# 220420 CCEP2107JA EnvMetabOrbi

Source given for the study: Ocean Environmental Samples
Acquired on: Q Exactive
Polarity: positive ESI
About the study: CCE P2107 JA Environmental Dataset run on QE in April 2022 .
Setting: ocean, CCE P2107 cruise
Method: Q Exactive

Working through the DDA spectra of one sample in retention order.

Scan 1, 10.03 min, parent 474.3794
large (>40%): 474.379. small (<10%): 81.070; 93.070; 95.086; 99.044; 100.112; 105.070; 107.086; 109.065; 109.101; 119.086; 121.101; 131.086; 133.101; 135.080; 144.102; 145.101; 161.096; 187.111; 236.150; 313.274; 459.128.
[M+H]+ of LDGTS 16:0, C26H51NO6 (rule-based lipid annotation). Branching and the place of the chain on the backbone are not determined.
Peaks:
- m/z 81.070 C6H9+
- m/z 93.070 C7H9+
- m/z 95.086 C7H11+
- m/z 99.044 C5H7O2+
- m/z 100.112 C6H14N+
- m/z 105.070 C8H9+
- m/z 107.086 C8H11+
- m/z 109.065 C7H9O+
- m/z 109.101 C8H13+
- m/z 119.086 C9H11+
- m/z 121.101 C9H13+
- m/z 131.086 C10H11+
- m/z 133.101 C10H13+
- m/z 135.080 C9H11O+
- m/z 144.102 C7H14NO2+
- m/z 145.101 C11H13+
- m/z 161.096 C11H13O+
- m/z 187.111 C13H15O+
- m/z 236.150 C10H22NO5+
- m/z 313.274 C19H37O3+
- m/z 474.379 precursor

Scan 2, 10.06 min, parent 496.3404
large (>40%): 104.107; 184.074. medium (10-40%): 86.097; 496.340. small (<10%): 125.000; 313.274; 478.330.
lysophosphatidylcholine; LPC 16:0; C24H50NO7P; [M+H]+. The spectrum gives chain length, not branching or attachment site.
Peaks:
- m/z 86.097 C5H12N+
- m/z 104.107 C5H14NO+
- m/z 125.000 C2H6O4P+
- m/z 184.074 C5H15NO4P+
- m/z 478.330 C24H49NO6P+ loss of H2O
- m/z 496.340 precursor

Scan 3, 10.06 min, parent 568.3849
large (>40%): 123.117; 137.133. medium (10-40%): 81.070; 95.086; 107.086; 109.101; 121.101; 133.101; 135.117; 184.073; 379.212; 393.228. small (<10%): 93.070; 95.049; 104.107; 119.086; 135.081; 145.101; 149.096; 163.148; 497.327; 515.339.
C31H54NO8+; most likely C31H50O8 as [M+NH4]+. No structure assigned. Estimated probability 0.97.
Peaks:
- m/z 81.070 C6H9+
- m/z 93.070 C7H9+
- m/z 95.049 C6H7O+
- m/z 95.086 C7H11+
- m/z 107.086 C8H11+
- m/z 109.101 C8H13+
- m/z 119.086 C9H11+
- m/z 121.101 C9H13+
- m/z 123.117 C9H15+
- m/z 133.101 C10H13+
- m/z 135.081 C9H11O+
- m/z 135.117 C10H15+
- m/z 137.133 C10H17+
- m/z 145.101 C11H13+
- m/z 149.096 C10H13O+
- m/z 163.148 C12H19+
- m/z 184.073 C9H12O4+•
- m/z 379.212 C21H31O6+
- m/z 393.228 C22H33O6+
- m/z 497.327 C31H45O5+ loss of H9NO3

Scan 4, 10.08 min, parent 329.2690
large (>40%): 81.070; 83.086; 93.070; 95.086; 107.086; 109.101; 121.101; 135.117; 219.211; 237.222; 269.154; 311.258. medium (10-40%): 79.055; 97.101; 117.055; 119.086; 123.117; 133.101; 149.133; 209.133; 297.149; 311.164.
Ion formula C19H37O4+; adduct and structure open. Class: Glycerolipids. Estimated probability 1.00.
Peaks:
- m/z 79.055 C6H7+
- m/z 81.070 C6H9+
- m/z 83.086 C6H11+
- m/z 93.070 C7H9+
- m/z 95.086 C7H11+
- m/z 97.101 C7H13+
- m/z 107.086 C8H11+
- m/z 109.101 C8H13+
- m/z 117.055 C5H9O3+
- m/z 119.086 C9H11+
- m/z 121.101 C9H13+
- m/z 123.117 C9H15+
- m/z 133.101 C10H13+
- m/z 135.117 C10H15+
- m/z 149.133 C11H17+
- m/z 219.211 C16H27+
- m/z 237.222 C16H29O+ loss of C3H8O3
- m/z 311.258 C19H35O3+ loss of H2O

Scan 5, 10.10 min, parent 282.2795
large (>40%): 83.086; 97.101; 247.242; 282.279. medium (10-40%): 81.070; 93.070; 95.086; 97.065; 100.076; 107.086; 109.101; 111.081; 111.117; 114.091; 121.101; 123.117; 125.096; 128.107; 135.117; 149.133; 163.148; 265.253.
Ion formula C18H36NO+; adduct and structure open. Class: Fatty Acyls. Estimated probability 1.00.
Peaks:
- m/z 81.070 C6H9+
- m/z 83.086 C6H11+
- m/z 93.070 C7H9+
- m/z 95.086 C7H11+
- m/z 97.065 C6H9O+
- m/z 97.101 C7H13+
- m/z 100.076 C5H10NO+
- m/z 107.086 C8H11+
- m/z 109.101 C8H13+
- m/z 111.081 C7H11O+
- m/z 111.117 C8H15+
- m/z 114.091 C6H12NO+
- m/z 121.101 C9H13+
- m/z 123.117 C9H15+
- m/z 125.096 C8H13O+
- m/z 128.107 C7H14NO+
- m/z 135.117 C10H15+
- m/z 149.133 C11H17+
- m/z 247.242 C18H31+ loss of H2O + NH3
- m/z 265.253 C18H33O+ loss of NH3
- m/z 282.279 precursor

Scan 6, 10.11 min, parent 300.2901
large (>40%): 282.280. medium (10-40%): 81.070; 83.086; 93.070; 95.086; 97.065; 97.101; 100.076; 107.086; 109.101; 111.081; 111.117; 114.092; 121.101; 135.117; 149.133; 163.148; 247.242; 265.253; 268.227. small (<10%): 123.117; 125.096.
Ion formula C18H38NO2+; adduct and structure open. Estimated probability 1.00.
Peaks:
- m/z 81.070 C6H9+
- m/z 83.086 C6H11+
- m/z 93.070 C7H9+
- m/z 95.086 C7H11+
- m/z 97.065 C6H9O+
- m/z 97.101 C7H13+
- m/z 100.076 C5H10NO+
- m/z 107.086 C8H11+
- m/z 109.101 C8H13+
- m/z 111.081 C7H11O+
- m/z 111.117 C8H15+
- m/z 114.092 C6H12NO+
- m/z 121.101 C9H13+
- m/z 123.117 C9H15+
- m/z 125.096 C8H13O+
- m/z 135.117 C10H15+
- m/z 149.133 C11H17+
- m/z 163.148 C12H19+
- m/z 247.242 C18H31+ loss of 2 H2O + NH3
- m/z 265.253 C18H33O+ loss of H2O + NH3
- m/z 282.280 C18H36NO+ loss of H2O

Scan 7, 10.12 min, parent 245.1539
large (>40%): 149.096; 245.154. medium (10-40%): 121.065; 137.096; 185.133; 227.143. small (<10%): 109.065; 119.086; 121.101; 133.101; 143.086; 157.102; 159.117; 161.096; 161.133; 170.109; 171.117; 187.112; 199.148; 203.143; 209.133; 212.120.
Ion formula C16H21O2+; adduct and structure open. Estimated probability 1.00.
Peaks:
- m/z 109.065 C7H9O+
- m/z 119.086 C9H11+
- m/z 121.065 C8H9O+
- m/z 121.101 C9H13+
- m/z 133.101 C10H13+
- m/z 137.096 C9H13O+
- m/z 143.086 C11H11+
- m/z 149.096 C10H13O+ loss of C6H8O
- m/z 157.102 C12H13+ loss of C4H8O2
- m/z 159.117 C12H15+ loss of C4H6O2
- m/z 161.096 C11H13O+ loss of C5H8O
- m/z 161.133 C12H17+ loss of C4H4O2
- m/z 170.109 C13H14+•
- m/z 171.117 C13H15+ loss of C3H6O2
- m/z 185.133 C14H17+ loss of C2H4O2
- m/z 187.112 C13H15O+ loss of C3H6O
- m/z 199.148 C15H19+ loss of CH2O2
- m/z 203.143 C14H19O+ loss of C2H2O
- m/z 209.133 C16H17+ loss of 2 H2O
- m/z 212.120 C15H16O+•
- m/z 227.143 C16H19O+ loss of H2O
- m/z 245.154 precursor

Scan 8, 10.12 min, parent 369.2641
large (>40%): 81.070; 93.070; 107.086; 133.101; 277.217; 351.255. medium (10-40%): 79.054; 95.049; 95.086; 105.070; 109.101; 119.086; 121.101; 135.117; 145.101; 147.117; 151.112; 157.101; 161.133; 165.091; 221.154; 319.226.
C21H37O5+; most likely C21H36O5 as [M+H]+. No structure assigned. Estimated probability 0.83.
Peaks:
- m/z 79.054 C6H7+
- m/z 81.070 C6H9+
- m/z 93.070 C7H9+
- m/z 95.049 C6H7O+
- m/z 95.086 C7H11+
- m/z 105.070 C8H9+
- m/z 107.086 C8H11+
- m/z 109.101 C8H13+
- m/z 119.086 C9H11+
- m/z 121.101 C9H13+
- m/z 133.101 C10H13+
- m/z 135.117 C10H15+
- m/z 145.101 C11H13+
- m/z 147.117 C11H15+
- m/z 151.112 C10H15O+
- m/z 157.101 C12H13+
- m/z 161.133 C12H17+
- m/z 165.091 C10H13O2+
- m/z 221.154 C14H21O2+
- m/z 277.217 C18H29O2+ loss of C3H8O3
- m/z 319.226 C20H31O3+ loss of CH6O2
